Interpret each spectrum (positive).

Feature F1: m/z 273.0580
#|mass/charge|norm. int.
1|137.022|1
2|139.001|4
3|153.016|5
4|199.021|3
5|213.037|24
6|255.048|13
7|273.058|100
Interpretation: C9H14NaO8+; most likely C9H14O8 as [M+Na]+. No structure assigned. Confidence 0.98. Retention time: 4.1 min.
Peak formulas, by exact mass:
273.058 precursor
255.048 C9H12NaO7+ (loss of H2O)
213.037 C7H10NaO6+ (loss of C2H4O2)
199.021 C6H8NaO6+ (loss of C3H6O2)
153.016 C5H6NaO4+
139.001 C4H4NaO4+
137.022 C5H6NaO3+
Ranked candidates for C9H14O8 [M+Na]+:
O=C1OC(C(O)CO)C(OCC(O)CO)=C1O: 0.11
other: 0.89

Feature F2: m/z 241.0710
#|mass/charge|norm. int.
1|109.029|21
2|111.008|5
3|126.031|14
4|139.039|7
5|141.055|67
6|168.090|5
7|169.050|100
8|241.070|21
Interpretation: C11H13O6+; most likely C11H12O6 as [M+H]+. No structure assigned. Confidence 0.73. Retention time: 4.1 min.
Peak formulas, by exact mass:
241.070 precursor
169.050 C8H9O4+ (loss of C3H4O2)
141.055 C7H9O3+
139.039 C7H7O3+
126.031 C6H6O3+•
111.008 C5H3O3+
109.029 C6H5O2+

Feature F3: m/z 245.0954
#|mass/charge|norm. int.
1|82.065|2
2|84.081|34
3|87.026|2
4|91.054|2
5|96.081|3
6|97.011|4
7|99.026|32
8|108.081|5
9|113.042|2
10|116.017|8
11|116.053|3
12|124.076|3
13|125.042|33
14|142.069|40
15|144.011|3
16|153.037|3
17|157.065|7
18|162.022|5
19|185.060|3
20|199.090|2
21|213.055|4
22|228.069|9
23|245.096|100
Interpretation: C10H17N2O3S+; most likely C10H16N2O3S as [M+H]+. No structure assigned. Likely class: Carboxylic acids and derivatives. Confidence 0.90. Retention time: 4.2 min.
Peak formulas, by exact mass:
245.096 precursor
228.069 C10H14NO3S+ (loss of NH3)
199.090 C9H15N2OS+ (loss of CH2O2)
162.022 C5H8NO3S+ (loss of C5H9N)
153.037 C8H9OS+ (loss of C2H8N2O2)
144.011 C5H6NO2S+
142.069 C7H12NS+
125.042 C7H9S+
124.076 C7H10NO+
116.053 C5H10NS+
116.017 C4H6NOS+
113.042 C6H9S+
108.081 C7H10N+
99.026 C5H7S+
97.011 C5H5S+
96.081 C6H10N+
91.054 C7H7+
87.026 C4H7S+
84.081 C5H10N+
82.065 C5H8N+

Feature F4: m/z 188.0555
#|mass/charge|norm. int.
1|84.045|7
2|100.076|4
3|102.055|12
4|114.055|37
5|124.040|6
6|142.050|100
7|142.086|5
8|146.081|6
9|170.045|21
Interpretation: Composition C7H10NO5+; not identified further. Likely class: Carboxylic acids and derivatives. Confidence 0.99. Retention time: 4.3 min.
Peak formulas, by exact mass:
170.045 C7H8NO4+ (loss of H2O)
142.050 C6H8NO3+ (loss of CH2O2)
124.040 C6H6NO2+ (loss of CH2O2 + H2O)
114.055 C5H8NO2+ (loss of C2H2O3)
102.055 C4H8NO2+ (loss of C3H2O3)
100.076 C5H10NO+ (loss of C2O4)
84.045 C4H6NO+
Ranked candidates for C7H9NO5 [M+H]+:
Macpca, O=C(O)CC(=O)NC1(C(=O)O)CC1: 0.22
other: 0.78

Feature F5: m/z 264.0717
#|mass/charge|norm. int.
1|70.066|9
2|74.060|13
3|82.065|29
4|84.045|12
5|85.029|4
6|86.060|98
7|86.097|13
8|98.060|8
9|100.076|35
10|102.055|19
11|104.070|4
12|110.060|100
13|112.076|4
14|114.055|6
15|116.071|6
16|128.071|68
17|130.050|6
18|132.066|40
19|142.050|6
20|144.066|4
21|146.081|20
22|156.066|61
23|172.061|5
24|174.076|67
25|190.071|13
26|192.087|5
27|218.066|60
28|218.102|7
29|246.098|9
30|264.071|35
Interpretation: C9H14NO8+; most likely C9H13NO8 as [M+H]+. No structure assigned. Likely class: Carboxylic acids and derivatives. Confidence 0.96. Retention time: 4.3 min.
Peak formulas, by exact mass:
264.071 precursor
218.066 C8H12NO6+ (loss of CH2O2)
192.087 C7H14NO5+ (loss of C2O3)
190.071 C7H12NO5+ (loss of C2H2O3)
174.076 C7H12NO4+ (loss of C2H2O4)
172.061 C7H10NO4+ (loss of C2H4O4)
156.066 C7H10NO3+
146.081 C6H12NO3+
144.066 C6H10NO3+
142.050 C6H8NO3+
132.066 C5H10NO3+
130.050 C5H8NO3+
128.071 C6H10NO2+
116.071 C5H10NO2+
114.055 C5H8NO2+
112.076 C6H10NO+
110.060 C6H8NO+
104.070 C4H10NO2+
102.055 C4H8NO2+
100.076 C5H10NO+
98.060 C5H8NO+
86.097 C5H12N+
86.060 C4H8NO+
85.029 C4H5O2+
84.045 C4H6NO+
82.065 C5H8N+
74.060 C3H8NO+
70.066 C4H8N+

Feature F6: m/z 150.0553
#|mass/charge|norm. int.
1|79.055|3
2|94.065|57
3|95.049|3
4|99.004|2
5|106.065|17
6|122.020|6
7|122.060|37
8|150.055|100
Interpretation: Composition C8H8NO2+; not identified further. Likely class: Pyridines and derivatives. Confidence 1.00. Retention time: 4.7 min.
Peak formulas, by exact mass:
150.055 precursor
122.060 C7H8NO+ (loss of CO)
106.065 C7H8N+ (loss of CO2)
95.049 C6H7O+ (loss of C2HNO)
94.065 C6H8N+ (loss of C2O2)
79.055 C6H7+ (loss of C2HNO2)
Ranked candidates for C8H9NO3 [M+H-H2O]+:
Pyridoxal, Cc1ncc(CO)c(C=O)c1O: 0.30
other: 0.70

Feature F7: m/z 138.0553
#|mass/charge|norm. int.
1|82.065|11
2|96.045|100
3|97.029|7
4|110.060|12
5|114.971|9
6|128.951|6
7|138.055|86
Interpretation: Composition C7H8NO2+; not identified further. May be an in-source fragment. Confidence 0.99. Retention time: 4.7 min.
Peak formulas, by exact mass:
138.055 precursor
110.060 C6H8NO+ (loss of CO)
97.029 C5H5O2+ (loss of C2H3N)
96.045 C5H6NO+ (loss of C2H2O)
82.065 C5H8N+ (loss of C2O2)

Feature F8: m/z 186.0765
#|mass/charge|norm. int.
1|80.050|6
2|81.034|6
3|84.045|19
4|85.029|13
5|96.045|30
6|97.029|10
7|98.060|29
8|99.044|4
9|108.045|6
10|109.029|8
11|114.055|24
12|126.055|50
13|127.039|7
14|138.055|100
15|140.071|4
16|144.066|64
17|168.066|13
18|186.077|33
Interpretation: Composition C8H12NO4+; not identified further. Likely class: Organooxygen compounds. Confidence 1.00. Retention time: 4.8 min.
Peak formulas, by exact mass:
186.077 precursor
168.066 C8H10NO3+ (loss of H2O)
144.066 C6H10NO3+ (loss of C2H2O)
140.071 C7H10NO2+ (loss of CH2O2)
138.055 C7H8NO2+ (loss of CH4O2)
127.039 C6H7O3+ (loss of C2H5NO)
126.055 C6H8NO2+ (loss of C2H4O2)
114.055 C5H8NO2+ (loss of C3H4O2)
109.029 C6H5O2+ (loss of C2H7NO2)
108.045 C6H6NO+ (loss of C2H6O3)
99.044 C5H7O2+ (loss of C3H5NO2)
98.060 C5H8NO+ (loss of C3H4O3)
97.029 C5H5O2+ (loss of C3H7NO2)
96.045 C5H6NO+ (loss of C3H6O3)
85.029 C4H5O2+
84.045 C4H6NO+
81.034 C5H5O+
80.050 C5H6N+
Ranked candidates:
N-acetylglucosamine, CC(=O)NC1C(O)OC(CO)C(O)C1O as [M+H-2H2O]+: 0.30
N-Acetyl-D-Mannosamine, CC(=O)NC(C=O)C(O)C(O)C(O)CO as [M+H-2H2O]+: 0.13
CC(=O)NC1C2OCC(O2)C(O)C1O as [M+H-H2O]+: 0.09
2-Acetamidoglucal, CC(=O)NC1=COC(CO)C(O)C1O as [M+H-H2O]+: 0.08
CC(=O)NC1=CC(O)C(CO)OC1O as [M+H-H2O]+: 0.06
other: 0.34

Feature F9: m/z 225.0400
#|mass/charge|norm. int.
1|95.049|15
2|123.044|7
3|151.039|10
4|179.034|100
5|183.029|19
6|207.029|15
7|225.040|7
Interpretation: C10H9O6+; most likely C10H8O6 as [M+H]+. No structure assigned. Confidence 0.84. Retention time: 4.8 min.
Peak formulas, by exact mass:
225.040 precursor
207.029 C10H7O5+ (loss of H2O)
183.029 C8H7O5+ (loss of C2H2O)
179.034 C9H7O4+ (loss of CH2O2)
151.039 C8H7O3+ (loss of C2H2O3)
123.044 C7H7O2+
95.049 C6H7O+

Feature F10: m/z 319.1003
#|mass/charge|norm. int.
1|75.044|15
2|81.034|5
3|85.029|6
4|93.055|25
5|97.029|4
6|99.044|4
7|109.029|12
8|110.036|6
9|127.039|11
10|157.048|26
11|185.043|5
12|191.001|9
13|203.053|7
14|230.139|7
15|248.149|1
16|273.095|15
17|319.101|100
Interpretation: C11H20NaO9+; most likely C11H20O9 as [M+Na]+. No structure assigned. Confidence 0.99. Retention time: 4.8 min.
Peak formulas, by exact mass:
319.101 precursor
273.095 C10H18NaO7+ (loss of CH2O2)
203.053 C6H12NaO6+
185.043 C6H10NaO5+
157.048 C5H10NaO4+
127.039 C6H7O3+
110.036 C6H6O2+•
109.029 C6H5O2+
99.044 C5H7O2+
97.029 C5H5O2+
93.055 C3H9O3+
85.029 C4H5O2+
81.034 C5H5O+
75.044 C3H7O2+

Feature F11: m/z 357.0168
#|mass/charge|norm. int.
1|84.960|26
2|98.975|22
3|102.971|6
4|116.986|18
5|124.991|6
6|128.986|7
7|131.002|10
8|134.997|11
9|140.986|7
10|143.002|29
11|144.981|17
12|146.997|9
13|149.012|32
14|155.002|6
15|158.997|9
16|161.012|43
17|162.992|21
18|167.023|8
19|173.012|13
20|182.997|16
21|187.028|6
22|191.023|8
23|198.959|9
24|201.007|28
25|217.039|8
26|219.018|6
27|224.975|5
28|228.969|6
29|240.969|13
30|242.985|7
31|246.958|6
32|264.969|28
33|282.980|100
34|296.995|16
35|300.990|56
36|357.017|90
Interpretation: No confident match or formula. Retention time: 4.9 min.

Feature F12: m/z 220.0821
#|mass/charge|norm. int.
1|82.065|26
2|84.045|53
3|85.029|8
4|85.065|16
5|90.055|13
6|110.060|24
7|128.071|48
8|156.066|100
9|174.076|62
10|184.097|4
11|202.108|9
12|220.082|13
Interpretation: C8H14NO6+; most likely C8H13NO6 as [M+H]+. No structure assigned. Likely class: Carboxylic acids and derivatives. Confidence 0.98. Retention time: 4.9 min.
Peak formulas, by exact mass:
220.082 precursor
174.076 C7H12NO4+ (loss of CH2O2)
156.066 C7H10NO3+ (loss of CH2O2 + H2O)
128.071 C6H10NO2+ (loss of C2H4O4)
110.060 C6H8NO+
90.055 C3H8NO2+
85.065 C5H9O+
85.029 C4H5O2+
84.045 C4H6NO+
82.065 C5H8N+
Ranked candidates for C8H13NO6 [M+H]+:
2-(1-carboxyethylamino)pentanedioic acid, CC(NC(CCC(=O)O)C(=O)O)C(=O)O: 0.29
other: 0.71

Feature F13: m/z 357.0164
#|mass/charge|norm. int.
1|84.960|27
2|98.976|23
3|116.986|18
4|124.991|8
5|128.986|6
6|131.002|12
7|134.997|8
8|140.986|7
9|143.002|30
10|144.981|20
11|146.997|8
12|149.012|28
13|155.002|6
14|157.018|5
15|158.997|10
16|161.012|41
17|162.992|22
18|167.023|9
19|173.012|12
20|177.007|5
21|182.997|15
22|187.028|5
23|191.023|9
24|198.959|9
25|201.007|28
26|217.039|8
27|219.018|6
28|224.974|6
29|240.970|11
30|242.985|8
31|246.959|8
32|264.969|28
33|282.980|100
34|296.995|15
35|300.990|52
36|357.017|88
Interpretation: Unassigned. Retention time: 5.0 min.

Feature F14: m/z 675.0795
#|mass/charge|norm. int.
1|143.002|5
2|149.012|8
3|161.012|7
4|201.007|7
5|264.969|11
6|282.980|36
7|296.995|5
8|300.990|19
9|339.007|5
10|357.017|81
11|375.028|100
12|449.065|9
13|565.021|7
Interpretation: No annotation. Retention time: 5.1 min.

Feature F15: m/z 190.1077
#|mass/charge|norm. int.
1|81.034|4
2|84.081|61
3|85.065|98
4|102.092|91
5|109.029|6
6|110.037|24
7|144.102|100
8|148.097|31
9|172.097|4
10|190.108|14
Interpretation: Composition C8H16NO4+; not identified further. Confidence 1.00. Retention time: 5.1 min.
Peak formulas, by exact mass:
190.108 precursor
172.097 C8H14NO3+ (loss of H2O)
148.097 C6H14NO3+ (loss of C2H2O)
144.102 C7H14NO2+ (loss of CH2O2)
110.037 C6H6O2+•
109.029 C6H5O2+ (loss of C2H11NO2)
102.092 C5H12NO+ (loss of C3H4O3)
85.065 C5H9O+
84.081 C5H10N+
81.034 C5H5O+

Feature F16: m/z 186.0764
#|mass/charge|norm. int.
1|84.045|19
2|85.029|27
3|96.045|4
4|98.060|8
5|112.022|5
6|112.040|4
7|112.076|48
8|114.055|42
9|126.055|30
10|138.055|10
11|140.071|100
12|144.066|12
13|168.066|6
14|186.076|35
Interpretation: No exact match. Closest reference: Monomethyl glutaric acid, COC(=O)CCCC(=O)O ([M+H-H2O]+ 129.0546), shifted by +57.0215 (+C2H3NO). That gives C8H12NO4+. The scaffold is a hypothesis. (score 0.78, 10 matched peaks). Retention time: 5.7 min.
Peak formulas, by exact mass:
186.076 precursor
168.066 C8H10NO3+ (loss of H2O)
140.071 C7H10NO2+ (loss of CH2O2)
138.055 C7H8NO2+ (loss of CH4O2)
126.055 C6H8NO2+ (loss of C2H4O2)
114.055 C5H8NO2+ (loss of C3H4O2)
112.076 C6H10NO+ (loss of C2H2O3)
112.040 C5H6NO2+ (loss of C3H6O2)
85.029 C4H5O2+

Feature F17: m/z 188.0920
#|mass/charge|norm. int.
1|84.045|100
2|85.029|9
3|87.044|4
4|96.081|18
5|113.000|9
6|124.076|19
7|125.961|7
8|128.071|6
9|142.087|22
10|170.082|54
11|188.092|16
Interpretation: C8H14NO4+; most likely C8H13NO4 as [M+H]+. No structure assigned. Likely class: Carboxylic acids and derivatives. Confidence 0.74. Retention time: 6.0 min.
Peak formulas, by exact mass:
188.092 precursor
170.082 C8H12NO3+ (loss of H2O)
142.087 C7H12NO2+ (loss of CH2O2)
128.071 C6H10NO2+ (loss of C2H4O2)
124.076 C7H10NO+ (loss of CH2O2 + H2O)
96.081 C6H10N+ (loss of C2H4O4)
87.044 C4H7O2+
85.029 C4H5O2+
84.045 C4H6NO+

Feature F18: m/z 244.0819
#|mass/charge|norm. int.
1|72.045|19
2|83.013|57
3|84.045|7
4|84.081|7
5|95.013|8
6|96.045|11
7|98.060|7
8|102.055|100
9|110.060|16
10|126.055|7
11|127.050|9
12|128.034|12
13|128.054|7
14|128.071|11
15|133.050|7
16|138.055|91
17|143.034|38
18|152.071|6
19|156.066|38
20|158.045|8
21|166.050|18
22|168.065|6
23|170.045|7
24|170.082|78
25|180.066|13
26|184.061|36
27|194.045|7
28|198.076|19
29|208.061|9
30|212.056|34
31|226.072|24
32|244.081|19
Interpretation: C10H14NO6+; most likely C10H13NO6 as [M+H]+. No structure assigned. Confidence 0.84. Retention time: 6.0 min.
Peak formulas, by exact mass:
244.081 precursor
226.072 C10H12NO5+ (loss of H2O)
212.056 C9H10NO5+ (loss of CH4O)
208.061 C10H10NO4+ (loss of 2 H2O)
198.076 C9H12NO4+ (loss of CH2O2)
194.045 C9H8NO4+ (loss of CH6O2)
184.061 C8H10NO4+ (loss of C2H4O2)
180.066 C9H10NO3+ (loss of CH2O2 + H2O)
170.082 C8H12NO3+ (loss of C2H2O3)
170.045 C7H8NO4+ (loss of C3H6O2)
168.065 C8H10NO3+ (loss of C2H4O3)
166.050 C8H8NO3+ (loss of C2H6O3)
158.045 C6H8NO4+ (loss of C4H6O2)
156.066 C7H10NO3+ (loss of C3H4O3)
152.071 C8H10NO2+ (loss of C2H4O4)
143.034 C6H7O4+
138.055 C7H8NO2+
133.050 C5H9O4+
128.071 C6H10NO2+
128.034 C5H6NO3+
126.055 C6H8NO2+
110.060 C6H8NO+
102.055 C4H8NO2+
98.060 C5H8NO+
96.045 C5H6NO+
95.013 C5H3O2+
84.081 C5H10N+
84.045 C4H6NO+
83.013 C4H3O2+
72.045 C3H6NO+

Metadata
Study organism: Solanum lycopersicum
MS platform: Q Exactive
Preparation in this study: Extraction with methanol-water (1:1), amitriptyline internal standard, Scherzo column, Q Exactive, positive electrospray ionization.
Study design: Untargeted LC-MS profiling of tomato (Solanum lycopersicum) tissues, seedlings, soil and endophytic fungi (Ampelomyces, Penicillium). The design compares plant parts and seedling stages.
Extract: methanol-water (1:1)
Material: soil
Method: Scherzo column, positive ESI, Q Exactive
Title: Tomato Endophyte Positive Mode
Repository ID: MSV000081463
